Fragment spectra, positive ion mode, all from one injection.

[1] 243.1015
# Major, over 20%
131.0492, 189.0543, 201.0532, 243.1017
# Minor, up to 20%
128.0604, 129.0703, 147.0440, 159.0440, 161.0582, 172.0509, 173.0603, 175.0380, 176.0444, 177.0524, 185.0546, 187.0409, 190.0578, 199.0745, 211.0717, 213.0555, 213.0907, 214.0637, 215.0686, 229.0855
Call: Ion formula C15H15O3+; adduct and structure open. Class: Coumarins and derivatives. Elutes at 57 s.
Peak assignments: 129.0703 = C10H9+; 131.0492 = C9H7O+; 147.0440 = C9H7O2+ (C6H8O lost); 159.0440 = C10H7O2+ (C5H8O lost); 173.0603 = C11H9O2+ (C4H6O lost); 175.0380 = C10H7O3+ (C5H8 lost); 189.0543 = C11H9O3+ (C4H6 lost); 199.0745 = C13H11O2+ (C2H4O lost); 213.0555 = C13H9O3+ (C2H6 lost); 213.0907 = C14H13O2+ (CH2O lost); 229.0855 = C14H13O3+ (CH2 lost); 243.1017 = C15H15O3+ (precursor)

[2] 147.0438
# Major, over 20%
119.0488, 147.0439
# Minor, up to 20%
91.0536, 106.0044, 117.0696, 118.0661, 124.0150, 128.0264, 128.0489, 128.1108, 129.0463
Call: Ion formula C9H7O2+; adduct and structure open. Elutes at 60 s.
Peak assignments: 91.0536 = C7H7+ (C2O2 lost); 119.0488 = C8H7O+ (CO lost); 147.0439 = C9H7O2+ (precursor)

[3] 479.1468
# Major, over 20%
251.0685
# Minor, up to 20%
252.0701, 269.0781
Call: Ion formula C28H24NaO6+; adduct and structure open. Class: Coumarins and derivatives. Elutes at 61 s.
Peak assignments: 251.0685 = C14H12NaO3+; 269.0781 = C14H14NaO4+

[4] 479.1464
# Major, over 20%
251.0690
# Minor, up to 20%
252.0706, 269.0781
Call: Ion formula C28H24NaO6+; adduct and structure open. Elutes at 65 s.
Peak assignments: 251.0690 = C16H11O3+; 269.0781 = C14H14NaO4+

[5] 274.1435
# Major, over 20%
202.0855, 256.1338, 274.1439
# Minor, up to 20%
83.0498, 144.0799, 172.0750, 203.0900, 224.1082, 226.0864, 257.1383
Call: Likely formula C16H19NO3 ([M+H]+, ion C16H20NO3+). Class: Quinolines and derivatives. Elutes at 66 s.
Structure candidates, most likely first: 0.14 COc1c(CC2OC2(C)C)c(=O)n(C)c2ccccc12 as [M+H]+; 0.11 Edulinine, COc1c(CC(O)C(C)(C)O)c(=O)n(C)c2ccccc12 as [M+H-H2O]+; 0.11 Orijanone, COc1c(CC(=O)C(C)C)c(=O)n(C)c2ccccc12 as [M+H]+; 0.06 COc1c2c(nc3c(C)cccc13)OC(C(C)(C)O)C2 as [M+H]+ (in silico); 0.58 other
Peak assignments: 83.0498 = C5H7O+; 144.0799 = C10H10N+; 172.0750 = C11H10NO+; 202.0855 = C12H12NO2+ (C4H8O lost); 226.0864 = C14H12NO2+ (C2H8O lost); 256.1338 = C16H18NO2+ (H2O lost); 274.1439 = C16H20NO3+ (precursor)

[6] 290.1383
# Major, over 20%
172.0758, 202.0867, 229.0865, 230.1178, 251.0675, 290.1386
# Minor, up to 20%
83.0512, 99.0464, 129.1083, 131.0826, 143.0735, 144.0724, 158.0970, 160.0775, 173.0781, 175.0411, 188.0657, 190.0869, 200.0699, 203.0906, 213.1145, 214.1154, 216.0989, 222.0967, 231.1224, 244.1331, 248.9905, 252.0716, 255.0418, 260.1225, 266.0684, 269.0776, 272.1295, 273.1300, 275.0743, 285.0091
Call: Likely formula C16H19NO4 ([M+H]+, ion C16H20NO4+). Class: Quinolines and derivatives. Elutes at 67 s.
Peak assignments: 158.0970 = C11H12N+; 172.0758 = C11H10NO+; 190.0869 = C11H12NO2+; 200.0699 = C12H10NO2+ (C4H10O2 lost); 202.0867 = C12H12NO2+ (C4H8O2 lost); 229.0865 = C14H13O3+ (C2H7NO lost); 230.1178 = C14H16NO2+ (C2H4O2 lost); 244.1331 = C15H18NO2+ (CH2O2 lost); 290.1386 = C16H20NO4+ (precursor)

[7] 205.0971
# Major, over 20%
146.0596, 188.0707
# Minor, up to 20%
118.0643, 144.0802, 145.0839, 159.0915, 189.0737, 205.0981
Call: [M+H]+, C11H12N2O2, C(c1c[nH]c2ccccc12)C(N)C(=O)O, Tryptophan [level 2] Ambiguous: O=C(O)CNCc1c[nH]c2ccccc12 fits too. Elutes at 68 s.
Peak assignments: 118.0643 = C8H8N+ (C3H5NO2 lost); 144.0802 = C10H10N+ (CH3NO2 lost); 146.0596 = C9H8NO+ (C2H5NO lost); 159.0915 = C10H11N2+ (CH2O2 lost); 188.0707 = C11H10NO2+ (NH3 lost); 205.0981 = C11H13N2O2+ (precursor)

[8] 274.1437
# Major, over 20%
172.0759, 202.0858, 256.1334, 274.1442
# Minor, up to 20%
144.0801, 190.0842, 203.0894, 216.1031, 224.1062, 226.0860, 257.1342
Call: Level 3: related to the [M+H]+ ion of Ribalinine, Cn1c2c(c(=O)c3ccccc31)CC(O)C(C)(C)O2, with +CH2 (+14.0157 Da). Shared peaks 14, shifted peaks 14. Likely C16H19NO3, observed as [M+H]+. The link is tentative. Elutes at 68 s.
Peak assignments: 144.0801 = C10H10N+; 172.0759 = C11H10NO+; 202.0858 = C12H12NO2+ (C4H8O lost); 224.1062 = C15H14NO+ (CH6O2 lost); 226.0860 = C14H12NO2+ (C2H8O lost); 256.1334 = C16H18NO2+ (H2O lost); 274.1442 = C16H20NO3+ (precursor)

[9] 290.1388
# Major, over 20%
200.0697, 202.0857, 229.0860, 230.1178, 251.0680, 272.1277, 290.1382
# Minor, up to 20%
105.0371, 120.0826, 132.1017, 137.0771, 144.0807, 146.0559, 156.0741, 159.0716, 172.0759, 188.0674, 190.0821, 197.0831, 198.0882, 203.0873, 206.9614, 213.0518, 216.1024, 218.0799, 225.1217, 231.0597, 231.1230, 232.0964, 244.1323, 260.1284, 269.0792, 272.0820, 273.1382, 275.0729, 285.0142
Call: Likely formula C16H19NO4 ([M+H]+, ion C16H20NO4+). Class: Quinolines and derivatives. Elutes at 68 s.
Peak assignments: 132.1017 = C6H14NO2+; 144.0807 = C10H10N+; 172.0759 = C11H10NO+; 200.0697 = C12H10NO2+ (C4H10O2 lost); 202.0857 = C12H12NO2+ (C4H8O2 lost); 216.1024 = C13H14NO2+ (C3H6O2 lost); 218.0799 = C12H12NO3+ (C4H8O lost); 229.0860 = C14H13O3+ (C2H7NO lost); 230.1178 = C14H16NO2+ (C2H4O2 lost); 232.0964 = C13H14NO3+ (C3H6O lost); 244.1323 = C15H18NO2+ (CH2O2 lost); 260.1284 = C15H18NO3+ (CH2O lost); 272.1277 = C16H18NO3+ (H2O lost); 290.1382 = C16H20NO4+ (precursor)

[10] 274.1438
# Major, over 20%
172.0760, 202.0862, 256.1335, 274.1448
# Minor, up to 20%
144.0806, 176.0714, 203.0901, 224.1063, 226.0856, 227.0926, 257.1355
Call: Likely formula C16H19NO3 ([M+H]+, ion C16H20NO3+). Elutes at 69 s.
Structure candidates, most likely first: 0.14 COc1c(CC2OC2(C)C)c(=O)n(C)c2ccccc12 as [M+H]+; 0.11 Edulinine, COc1c(CC(O)C(C)(C)O)c(=O)n(C)c2ccccc12 as [M+H-H2O]+; 0.11 Orijanone, COc1c(CC(=O)C(C)C)c(=O)n(C)c2ccccc12 as [M+H]+; 0.06 COc1c2c(nc3c(C)cccc13)OC(C(C)(C)O)C2 as [M+H]+ (in silico); 0.58 other
Peak assignments: 144.0806 = C10H10N+; 172.0760 = C11H10NO+; 202.0862 = C12H12NO2+ (C4H8O lost); 224.1063 = C15H14NO+ (CH6O2 lost); 226.0856 = C14H12NO2+ (C2H8O lost); 256.1335 = C16H18NO2+ (H2O lost); 274.1448 = C16H20NO3+ (precursor)

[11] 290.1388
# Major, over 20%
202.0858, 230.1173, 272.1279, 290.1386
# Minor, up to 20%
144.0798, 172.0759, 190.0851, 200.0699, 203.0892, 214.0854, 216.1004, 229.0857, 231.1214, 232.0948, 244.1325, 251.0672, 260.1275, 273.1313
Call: Likely formula C16H19NO4 ([M+H]+, ion C16H20NO4+). Class: Quinolines and derivatives. Elutes at 78 s.
Peak assignments: 144.0798 = C10H10N+; 172.0759 = C11H10NO+; 190.0851 = C11H12NO2+; 200.0699 = C12H10NO2+ (C4H10O2 lost); 202.0858 = C12H12NO2+ (C4H8O2 lost); 214.0854 = C13H12NO2+ (C3H8O2 lost); 229.0857 = C14H13O3+ (C2H7NO lost); 230.1173 = C14H16NO2+ (C2H4O2 lost); 244.1325 = C15H18NO2+ (CH2O2 lost); 260.1275 = C15H18NO3+ (CH2O lost); 272.1279 = C16H18NO3+ (H2O lost); 290.1386 = C16H20NO4+ (precursor)

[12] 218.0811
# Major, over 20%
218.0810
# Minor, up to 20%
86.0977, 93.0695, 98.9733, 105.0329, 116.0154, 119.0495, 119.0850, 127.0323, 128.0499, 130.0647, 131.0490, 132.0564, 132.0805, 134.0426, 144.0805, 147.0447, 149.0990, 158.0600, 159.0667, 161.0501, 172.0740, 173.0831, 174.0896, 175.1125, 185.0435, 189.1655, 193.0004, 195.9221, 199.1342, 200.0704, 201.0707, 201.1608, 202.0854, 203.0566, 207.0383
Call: Likely formula C12H11NO3 ([M+H]+, ion C12H12NO3+). Elutes at 78 s.
Structure candidates for C12H11NO3 [M+H]+, most likely first: 0.34 2-(1-methyl-4-oxoquinolin-2-yl)acetic acid, Cn1c(CC(=O)O)cc(=O)c2ccccc21; 0.05 2-(1-methyl-2-oxoquinolin-4-yl)acetic acid, Cn1c(=O)cc(CC(=O)O)c2ccccc21; 0.61 other
Peak assignments: 93.0695 = C7H9+; 105.0329 = C7H5O+; 119.0495 = C8H7O+ (C4H5NO2 lost); 119.0850 = C9H11+ (C3HNO3 lost); 128.0499 = C9H6N+ (C3H6O3 lost); 130.0647 = C9H8N+ (C3H4O3 lost); 131.0490 = C9H7O+ (C3H5NO2 lost); 132.0564 = C9H8O+•; 132.0805 = C9H10N+ (C3H2O3 lost); 144.0805 = C10H10N+ (C2H2O3 lost); 147.0447 = C9H7O2+ (C3H5NO lost); 158.0600 = C10H8NO+ (C2H4O2 lost); 159.0667 = C10H9NO+•; 173.0831 = C11H11NO+•; 200.0704 = C12H10NO2+ (H2O lost); 218.0810 = C12H12NO3+ (precursor)

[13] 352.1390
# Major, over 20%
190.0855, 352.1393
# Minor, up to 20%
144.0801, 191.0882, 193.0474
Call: Likely formula C17H21NO7 ([M+H]+, ion C17H22NO7+). Class: Quinolines and derivatives. Elutes at 85 s.
Structure candidates for C17H21NO7 [M+H]+, most likely first: 0.09 Cn1c(=O)cc(COC2OC(CO)C(O)C(O)C2O)c2ccccc21 (in silico); 0.08 Cn1c(COC2OC(CO)C(O)C(O)C2O)cc(=O)c2ccccc21 (in silico); 0.83 other
Peak assignments: 144.0801 = C10H10N+; 190.0855 = C11H12NO2+; 352.1393 = C17H22NO7+ (precursor)

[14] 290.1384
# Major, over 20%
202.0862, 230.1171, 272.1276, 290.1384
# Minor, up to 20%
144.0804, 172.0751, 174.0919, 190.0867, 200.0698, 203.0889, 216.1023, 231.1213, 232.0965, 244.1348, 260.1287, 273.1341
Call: Likely formula C16H19NO4 ([M+H]+, ion C16H20NO4+). Class: Quinolines and derivatives. Elutes at 85 s.
Peak assignments: 144.0804 = C10H10N+; 172.0751 = C11H10NO+; 174.0919 = C11H12NO+; 190.0867 = C11H12NO2+; 200.0698 = C12H10NO2+ (C4H10O2 lost); 202.0862 = C12H12NO2+ (C4H8O2 lost); 216.1023 = C13H14NO2+ (C3H6O2 lost); 230.1171 = C14H16NO2+ (C2H4O2 lost); 232.0965 = C13H14NO3+ (C3H6O lost); 260.1287 = C15H18NO3+ (CH2O lost); 272.1276 = C16H18NO3+ (H2O lost); 290.1384 = C16H20NO4+ (precursor)

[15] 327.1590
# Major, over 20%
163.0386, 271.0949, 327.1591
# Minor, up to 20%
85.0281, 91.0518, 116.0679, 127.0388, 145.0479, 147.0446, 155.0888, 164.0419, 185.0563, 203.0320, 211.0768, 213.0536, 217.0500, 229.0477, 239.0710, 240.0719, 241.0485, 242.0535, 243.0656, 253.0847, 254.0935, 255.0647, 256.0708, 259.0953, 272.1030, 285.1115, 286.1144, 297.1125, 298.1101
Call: Likely formula C20H22O4 ([M+H]+, ion C20H23O4+). Elutes at 86 s.
Structure candidates for C20H22O4 [M+H]+, most likely first: 0.10 C=CC(C)(C)c1c(OC)c2c(c3ccc(=O)oc13)OC(C)(C)C=C2; 0.08 Dentatin, C=CC(C)(C)c1c2c(c(OC)c3ccc(=O)oc13)C=CC(C)(C)O2; 0.82 other
Peak assignments: 85.0281 = C4H5O2+; 127.0388 = C6H7O3+; 147.0446 = C9H7O2+; 163.0386 = C9H7O3+; 213.0536 = C13H9O3+; 217.0500 = C12H9O4+; 239.0710 = C15H11O3+ (C5H12O lost); 241.0485 = C14H9O4+ (C6H14 lost); 243.0656 = C14H11O4+ (C6H12 lost); 253.0847 = C16H13O3+ (C4H10O lost); 255.0647 = C15H11O4+ (C5H12 lost); 259.0953 = C15H15O4+ (C5H8 lost); 271.0949 = C16H15O4+ (C4H8 lost); 285.1115 = C17H17O4+ (C3H6 lost); 297.1125 = C18H17O4+ (C2H6 lost); 327.1591 = C20H23O4+ (precursor)

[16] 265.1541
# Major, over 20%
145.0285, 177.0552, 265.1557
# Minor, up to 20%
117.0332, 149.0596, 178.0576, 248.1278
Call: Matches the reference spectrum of Feruloylputrescine. Formula C14H20N2O3, ion [M+H]+, structure COc1cc(C=CC(=O)NCCCCN)ccc1O. No standard was run, so an isomer is possible. Belongs to Phenylpropanoids and polyketides / Cinnamic acids and derivatives. Elutes at 88 s.
Peak assignments: 117.0332 = C8H5O+; 145.0285 = C9H5O2+; 149.0596 = C9H9O2+; 177.0552 = C10H9O3+ feruloyl acylium; 248.1278 = C14H18NO3+ (NH3 lost); 265.1557 = C14H21N2O3+ (precursor)

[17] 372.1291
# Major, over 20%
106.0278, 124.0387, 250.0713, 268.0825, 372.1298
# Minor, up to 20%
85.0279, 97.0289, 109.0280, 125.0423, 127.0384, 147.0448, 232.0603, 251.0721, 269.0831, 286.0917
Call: Likely formula C16H21NO9 ([M+H]+, ion C16H22NO9+). Elutes at 97 s.
Structure candidates for C16H21NO9 [M+H]+, most likely first: 0.13 CC(C)(OC1OC(COC(=O)c2cccnc2)C(O)C(O)C1O)C(=O)O (in silico); 0.87 other
Peak assignments: 85.0279 = C4H5O2+; 97.0289 = C5H5O2+; 106.0278 = C6H4NO+; 109.0280 = C6H5O2+; 124.0387 = C6H6NO2+; 127.0384 = C6H7O3+; 147.0448 = C9H7O2+; 250.0713 = C12H12NO5+; 268.0825 = C12H14NO6+; 286.0917 = C12H16NO7+ (C4H6O2 lost); 372.1298 = C16H22NO9+ (precursor)

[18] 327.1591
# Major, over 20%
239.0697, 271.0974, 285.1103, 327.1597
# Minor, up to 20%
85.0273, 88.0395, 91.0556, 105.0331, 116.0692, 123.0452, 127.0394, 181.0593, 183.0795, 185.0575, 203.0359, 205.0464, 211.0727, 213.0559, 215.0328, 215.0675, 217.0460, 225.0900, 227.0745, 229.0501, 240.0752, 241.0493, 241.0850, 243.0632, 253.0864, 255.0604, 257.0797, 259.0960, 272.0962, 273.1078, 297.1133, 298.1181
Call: Likely formula C20H22O4 ([M+H]+, ion C20H23O4+). Elutes at 97 s.
Structure candidates for C20H22O4 [M+H]+, most likely first: 0.29 Dentatin, C=CC(C)(C)c1c2c(c(OC)c3ccc(=O)oc13)C=CC(C)(C)O2; 0.17 C=CC(C)(C)c1c(OC)c2c(c3ccc(=O)oc13)OC(C)(C)C=C2; 0.54 other
Peak assignments: 105.0331 = C7H5O+; 127.0394 = C6H7O3+; 183.0795 = C13H11O+; 215.0328 = C12H7O4+; 225.0900 = C15H13O2+; 229.0501 = C13H9O4+ (C7H14 lost); 239.0697 = C15H11O3+ (C5H12O lost); 241.0493 = C14H9O4+ (C6H14 lost); 241.0850 = C15H13O3+ (C5H10O lost); 253.0864 = C16H13O3+ (C4H10O lost); 257.0797 = C15H13O4+ (C5H10 lost); 259.0960 = C15H15O4+ (C5H8 lost); 271.0974 = C16H15O4+ (C4H8 lost); 285.1103 = C17H17O4+ (C3H6 lost); 297.1133 = C18H17O4+ (C2H6 lost); 327.1597 = C20H23O4+ (precursor)

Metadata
Species: Citrus sinensis
Acquired on: maXis 4G
Preparation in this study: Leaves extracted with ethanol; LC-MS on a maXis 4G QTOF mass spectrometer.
Method: maXis 4G LC-MS
Material: leaf
Extract: ethanol
Dataset: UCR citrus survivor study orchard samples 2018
